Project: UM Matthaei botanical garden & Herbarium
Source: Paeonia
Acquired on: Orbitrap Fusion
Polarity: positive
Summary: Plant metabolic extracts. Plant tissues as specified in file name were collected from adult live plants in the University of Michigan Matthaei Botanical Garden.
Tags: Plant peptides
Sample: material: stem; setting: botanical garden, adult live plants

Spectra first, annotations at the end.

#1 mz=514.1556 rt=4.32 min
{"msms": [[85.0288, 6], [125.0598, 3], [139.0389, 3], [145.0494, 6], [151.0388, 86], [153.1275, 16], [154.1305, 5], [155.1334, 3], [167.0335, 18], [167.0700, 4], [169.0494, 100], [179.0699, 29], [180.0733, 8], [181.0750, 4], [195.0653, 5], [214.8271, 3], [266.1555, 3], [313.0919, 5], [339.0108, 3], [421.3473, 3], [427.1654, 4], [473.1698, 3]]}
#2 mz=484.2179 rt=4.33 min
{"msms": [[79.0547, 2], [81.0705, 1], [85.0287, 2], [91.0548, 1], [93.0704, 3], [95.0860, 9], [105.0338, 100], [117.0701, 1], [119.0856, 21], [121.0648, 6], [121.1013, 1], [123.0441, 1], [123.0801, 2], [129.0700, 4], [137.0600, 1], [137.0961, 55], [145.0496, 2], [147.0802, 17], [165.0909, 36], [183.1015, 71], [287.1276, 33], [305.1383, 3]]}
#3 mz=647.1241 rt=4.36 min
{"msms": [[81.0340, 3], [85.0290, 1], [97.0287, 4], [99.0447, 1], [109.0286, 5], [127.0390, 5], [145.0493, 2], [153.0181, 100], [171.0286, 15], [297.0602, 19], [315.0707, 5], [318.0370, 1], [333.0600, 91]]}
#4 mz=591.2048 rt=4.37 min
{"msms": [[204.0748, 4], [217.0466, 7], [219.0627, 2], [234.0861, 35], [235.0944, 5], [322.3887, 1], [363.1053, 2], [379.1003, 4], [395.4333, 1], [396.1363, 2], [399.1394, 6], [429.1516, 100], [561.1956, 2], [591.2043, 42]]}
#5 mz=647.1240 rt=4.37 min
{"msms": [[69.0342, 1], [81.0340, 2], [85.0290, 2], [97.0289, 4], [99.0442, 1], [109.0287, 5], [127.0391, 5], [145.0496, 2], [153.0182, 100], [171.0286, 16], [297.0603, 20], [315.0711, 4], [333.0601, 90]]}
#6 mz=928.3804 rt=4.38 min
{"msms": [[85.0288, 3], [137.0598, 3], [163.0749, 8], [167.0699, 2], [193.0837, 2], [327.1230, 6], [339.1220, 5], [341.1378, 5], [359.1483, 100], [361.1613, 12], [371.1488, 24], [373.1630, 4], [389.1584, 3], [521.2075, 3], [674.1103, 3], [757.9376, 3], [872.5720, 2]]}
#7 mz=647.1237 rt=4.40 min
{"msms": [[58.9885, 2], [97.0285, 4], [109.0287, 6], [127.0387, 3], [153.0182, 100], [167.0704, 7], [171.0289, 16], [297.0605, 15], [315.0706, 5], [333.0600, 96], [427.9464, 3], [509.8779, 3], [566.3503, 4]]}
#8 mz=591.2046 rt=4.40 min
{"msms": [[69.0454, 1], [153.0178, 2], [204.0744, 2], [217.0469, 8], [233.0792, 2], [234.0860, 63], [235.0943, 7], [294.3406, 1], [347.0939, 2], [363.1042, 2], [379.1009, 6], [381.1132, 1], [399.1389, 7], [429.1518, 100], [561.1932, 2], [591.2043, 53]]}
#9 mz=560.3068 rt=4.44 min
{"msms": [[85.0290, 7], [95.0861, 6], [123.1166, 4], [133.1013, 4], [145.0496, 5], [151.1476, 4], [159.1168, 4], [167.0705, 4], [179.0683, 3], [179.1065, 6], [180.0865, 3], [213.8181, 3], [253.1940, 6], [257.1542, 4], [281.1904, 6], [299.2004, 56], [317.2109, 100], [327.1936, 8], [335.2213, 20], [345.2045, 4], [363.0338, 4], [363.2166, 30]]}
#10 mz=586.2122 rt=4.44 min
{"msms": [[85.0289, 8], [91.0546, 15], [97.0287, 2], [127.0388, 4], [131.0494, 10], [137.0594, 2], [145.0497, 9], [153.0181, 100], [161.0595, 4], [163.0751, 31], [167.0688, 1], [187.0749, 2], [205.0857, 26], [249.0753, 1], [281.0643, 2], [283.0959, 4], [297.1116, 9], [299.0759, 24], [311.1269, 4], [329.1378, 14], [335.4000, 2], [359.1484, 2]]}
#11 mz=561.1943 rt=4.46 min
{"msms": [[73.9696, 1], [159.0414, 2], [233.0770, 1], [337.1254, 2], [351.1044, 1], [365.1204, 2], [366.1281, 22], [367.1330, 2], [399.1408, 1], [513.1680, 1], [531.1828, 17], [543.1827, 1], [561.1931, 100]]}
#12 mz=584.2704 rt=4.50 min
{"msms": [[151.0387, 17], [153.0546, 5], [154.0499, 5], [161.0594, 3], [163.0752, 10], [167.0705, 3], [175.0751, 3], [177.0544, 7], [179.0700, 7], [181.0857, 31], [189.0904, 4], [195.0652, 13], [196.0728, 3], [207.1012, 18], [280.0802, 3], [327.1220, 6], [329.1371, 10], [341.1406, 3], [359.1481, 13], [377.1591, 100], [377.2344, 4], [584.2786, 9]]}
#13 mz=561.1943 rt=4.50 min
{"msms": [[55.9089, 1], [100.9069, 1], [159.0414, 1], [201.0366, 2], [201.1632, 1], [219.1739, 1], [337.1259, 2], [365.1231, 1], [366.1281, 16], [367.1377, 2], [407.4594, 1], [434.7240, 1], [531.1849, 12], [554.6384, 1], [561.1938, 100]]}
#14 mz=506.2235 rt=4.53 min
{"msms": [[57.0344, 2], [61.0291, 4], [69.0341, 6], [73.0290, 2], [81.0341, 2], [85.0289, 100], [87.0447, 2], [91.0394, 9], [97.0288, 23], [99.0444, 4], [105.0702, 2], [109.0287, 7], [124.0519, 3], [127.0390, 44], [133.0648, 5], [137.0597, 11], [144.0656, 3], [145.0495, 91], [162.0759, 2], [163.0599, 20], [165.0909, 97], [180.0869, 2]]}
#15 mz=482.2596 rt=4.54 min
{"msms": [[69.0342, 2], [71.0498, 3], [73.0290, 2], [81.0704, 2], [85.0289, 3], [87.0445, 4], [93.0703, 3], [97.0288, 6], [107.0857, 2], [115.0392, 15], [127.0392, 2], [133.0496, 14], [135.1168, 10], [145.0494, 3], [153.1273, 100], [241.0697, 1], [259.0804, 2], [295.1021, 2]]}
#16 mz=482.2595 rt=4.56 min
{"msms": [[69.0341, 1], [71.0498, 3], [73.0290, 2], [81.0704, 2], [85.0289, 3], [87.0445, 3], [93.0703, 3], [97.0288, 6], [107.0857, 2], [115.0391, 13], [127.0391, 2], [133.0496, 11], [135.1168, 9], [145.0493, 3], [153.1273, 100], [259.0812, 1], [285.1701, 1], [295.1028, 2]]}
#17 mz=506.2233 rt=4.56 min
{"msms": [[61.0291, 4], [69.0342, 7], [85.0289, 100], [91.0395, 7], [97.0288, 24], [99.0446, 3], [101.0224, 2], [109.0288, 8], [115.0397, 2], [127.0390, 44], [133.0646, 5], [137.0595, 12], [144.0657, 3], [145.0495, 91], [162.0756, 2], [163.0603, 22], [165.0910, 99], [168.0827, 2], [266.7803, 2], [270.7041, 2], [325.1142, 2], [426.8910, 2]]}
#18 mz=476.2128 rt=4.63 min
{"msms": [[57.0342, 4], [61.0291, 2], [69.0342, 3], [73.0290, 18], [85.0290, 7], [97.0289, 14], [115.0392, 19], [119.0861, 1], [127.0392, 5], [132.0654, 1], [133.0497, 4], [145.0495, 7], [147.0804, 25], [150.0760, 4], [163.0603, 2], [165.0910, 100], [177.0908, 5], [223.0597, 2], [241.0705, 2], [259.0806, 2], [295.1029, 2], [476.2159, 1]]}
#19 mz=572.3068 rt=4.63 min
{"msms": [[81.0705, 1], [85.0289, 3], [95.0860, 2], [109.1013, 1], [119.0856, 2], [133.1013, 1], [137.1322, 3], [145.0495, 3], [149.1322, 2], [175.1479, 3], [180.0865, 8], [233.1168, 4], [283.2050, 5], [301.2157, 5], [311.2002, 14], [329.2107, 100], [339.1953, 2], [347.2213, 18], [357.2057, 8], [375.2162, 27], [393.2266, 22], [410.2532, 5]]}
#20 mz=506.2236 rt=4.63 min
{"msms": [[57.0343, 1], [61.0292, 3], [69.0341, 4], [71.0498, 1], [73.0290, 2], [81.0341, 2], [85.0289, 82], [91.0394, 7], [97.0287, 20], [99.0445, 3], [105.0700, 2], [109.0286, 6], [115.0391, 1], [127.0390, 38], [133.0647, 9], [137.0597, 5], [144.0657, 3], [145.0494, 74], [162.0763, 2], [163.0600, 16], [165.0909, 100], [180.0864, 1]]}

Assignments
1 (514.1556): Fragment formulas: 179.0699 C10H11O3+, 169.0494 C8H9O4+, 167.0335 C8H7O4+, 151.0388 C8H7O3+. Ion C22H28NO13+, likely [M+NH4]+ of C22H24O13; structure open.
Structure candidates for C22H24O13 [M+NH4]+, most likely first: COc1cc(C(=O)Oc2cc(OC3OC(CO)C(O)C(O)C3O)cc(O)c2CC(=O)O)ccc1O: 0.12; something else: 0.88
2 (484.2179): Fragment formulas: 183.1015 C10H15O3+, 105.0338 C7H5O+. Ion C23H34NO10+, likely [M+NH4]+ of C23H30O10; structure open. Likely class: Prenol lipids.
Structure candidates for C23H30O10 [M+NH4]+, most likely first: CC12CC(O)C3CC1(OC1OC(CO)C(O)C(O)C1O)C3(COC(=O)c1ccccc1)CO2: 0.07; O=CC1(C=COC2OC(CO)C(O)C(O)C2O)CCC(COC(=O)c2ccccc2)CC1O (in silico): 0.03; something else: 0.90
3 (647.1241): The ion is C29H27O17+. Likely class: Flavonoids.
4 (591.2048): Ion C27H36NaO13+, likely [M+Na]+ of C27H36O13; structure open. Likely class: Organooxygen compounds.
Structure candidates for C27H36O13 [M+Na]+, most likely first: COc1cc(C(=O)C(CO)Oc2c(OC)cc(CCCO)cc2OC)ccc1OC1OC(CO)C(O)C(O)C1O (in silico): 0.19; something else: 0.81
5 (647.1240): The ion is C29H27O17+. Likely class: Flavonoids.
6 (928.3804): Ion C43H62NO21+, likely [M+NH4]+ of C43H58O21; structure open.
7 (647.1237): Fragments: 333.0600 C16H13O8+, 153.0182 C7H5O4+. Ion C29H27O17+, likely [M+H]+ of C29H26O17; structure open. Likely class: Flavonoids.
8 (591.2046): Ion C27H36NaO13+, likely [M+Na]+ of C27H36O13; structure open. Likely class: Organooxygen compounds.
Structure candidates for C27H36O13 [M+Na]+, most likely first: COc1cc(C(=O)C(CO)Oc2c(OC)cc(CCCO)cc2OC)ccc1OC1OC(CO)C(O)C(O)C1O (in silico): 0.19; something else: 0.81
9 (560.3068): Fragments: 317.2109 C20H29O3+, 299.2004 C20H27O2+. Ion C27H46NO11+, likely [M+NH4]+ of C27H42O11; structure open.
10 (586.2122): Ion C26H36NO14+, likely [M+NH4]+ of C26H32O14; structure open.
Structure candidates for C26H32O14 [M+NH4]+, most likely first: CC1OC(OCC2OC(OCc3ccccc3)C(O)C(O)C2O)C(O)C(O)C1OC(=O)c1cc(O)c(O)c(O)c1: 0.08; CC1OC(OCC2OC(OCc3ccccc3)C(O)C(O)C2O)C(OC(=O)c2cc(O)c(O)c(O)c2)C(O)C1O: 0.04; something else: 0.88
11 (561.1943): Ion C26H34NaO12+, likely [M+Na]+ of C26H34O12; structure open.
Structure candidates for C26H34O12 [M+Na]+, most likely first: COc1cc(C(=O)C(CO)Oc2ccc(CCCOC3OC(CO)C(O)C(O)C3O)cc2OC)ccc1O (in silico): 0.14; something else: 0.86
12 (584.2704): Main product ions: 377.1591 C20H25O7+, 181.0857 C10H13O3+. Ion C28H42NO12+, likely [M+NH4]+ of C28H38O12; structure open.
13 (561.1943): Assigned ions: 531.1849 C25H32NaO11+, 201.0366 C6H10NaO6+. Ion C26H34NaO12+, likely [M+Na]+ of C26H34O12; structure open.
Structure candidates for C26H34O12 [M+Na]+, most likely first: COc1cc(C(=O)C(CO)Oc2ccc(CCCOC3OC(CO)C(O)C(O)C3O)cc2OC)ccc1O (in silico): 0.14; something else: 0.86
14 (506.2235): Assigned ions: 165.0909 C10H13O2+, 145.0495 C6H9O4+, 127.0390 C6H7O3+, 85.0289 C4H5O2+. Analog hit: a known compound | C=CCc1ccc(OC2OC(COC3OC(CO)C(O)C(O)C3O)C(O)C(O)C2O)c(O)c1 | [M+NH4]+ | delta +14.0157 | +CH2. (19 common, 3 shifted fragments) So [M+NH4]+ of C22H32O12. Suggests one more CH2 (methylated form or homolog).
15 (482.2596): Ion C21H40NO11+, likely [M+NH4]+ of C21H36O11; structure open.
Structure candidates for C21H36O11 [M+NH4]+, most likely first: C=CC1(C)CCC(C(C)(C)OC2OC(COC3OCC(O)(CO)C3O)C(O)C(O)C2O)O1: 0.13; CC1(C)C2CCC(O)(COC3OC(COC4OCC(O)(CO)C4O)C(O)C(O)C3O)C1C2: 0.04; CC1(C)OC2(C)CCC1CC2OC1OC(COC2OCC(O)(CO)C2O)C(O)C(O)C1O: 0.04; Linalool oxide D 3-[apiosyl-(1->6)-glucoside], C=CC1(C)CCC(OC2OC(COC3OCC(O)(CO)C3O)C(O)C(O)C2O)C(C)(C)O1: 0.04; something else: 0.75
16 (482.2595): Fragment formulas: 153.1273 C10H17O+, 135.1168 C10H15+, 133.0496 C5H9O4+, 115.0391 C5H7O3+, 97.0288 C5H5O2+. Ion C21H40NO11+, likely [M+NH4]+ of C21H36O11; structure open.
Structure candidates for C21H36O11 [M+NH4]+, most likely first: C=CC1(C)CCC(C(C)(C)OC2OC(COC3OCC(O)(CO)C3O)C(O)C(O)C2O)O1: 0.13; CC1(C)C2CCC(O)(COC3OC(COC4OCC(O)(CO)C4O)C(O)C(O)C3O)C1C2: 0.04; CC1(C)OC2(C)CCC1CC2OC1OC(COC2OCC(O)(CO)C2O)C(O)C(O)C1O: 0.04; Linalool oxide D 3-[apiosyl-(1->6)-glucoside], C=CC1(C)CCC(OC2OC(COC3OCC(O)(CO)C3O)C(O)C(O)C2O)C(C)(C)O1: 0.04; something else: 0.75
17 (506.2233): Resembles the [M+NH4]+ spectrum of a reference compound (C=CCc1ccc(OC2OC(COC3OC(CO)C(O)C(O)C3O)C(O)C(O)C2O)c(O)c1, m/z 492.2076); the precursor differs by +CH2. 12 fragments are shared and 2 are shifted. Ion C22H36NO12+, neutral C22H32O12. Most simply one more CH2 (methylated form or homolog), position undetermined. The formula is firmer than the structure.
18 (476.2128): Fragments: 165.0910 C10H13O2+, 147.0804 C10H11O+, 115.0392 C5H7O3+, 73.0290 C3H5O2+. Ion C21H34NO11+, likely [M+NH4]+ of C21H30O11; structure open. Likely class: Organooxygen compounds.
Structure candidates for C21H30O11 [M+NH4]+, most likely first: Gein, C=CCc1ccc(OC2OC(COC3OCC(O)C(O)C3O)C(O)C(O)C2O)c(OC)c1: 0.44; something else: 0.56
19 (572.3068): Ion C28H46NO11+, likely [M+NH4]+ of C28H42O11; structure open.
20 (506.2236): Assigned ions: 165.0909 C10H13O2+, 145.0494 C6H9O4+, 85.0289 C4H5O2+. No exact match. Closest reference: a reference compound, C=CCc1ccc(OC2OC(COC3OC(CO)C(O)C(O)C3O)C(O)C(O)C2O)c(O)c1 ([M+NH4]+ 492.2076), shifted by +14.0157 (+CH2). (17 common, 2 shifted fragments) So [M+NH4]+ of C22H32O12. Suggests one more CH2 (methylated form or homolog). The scaffold is a hypothesis.
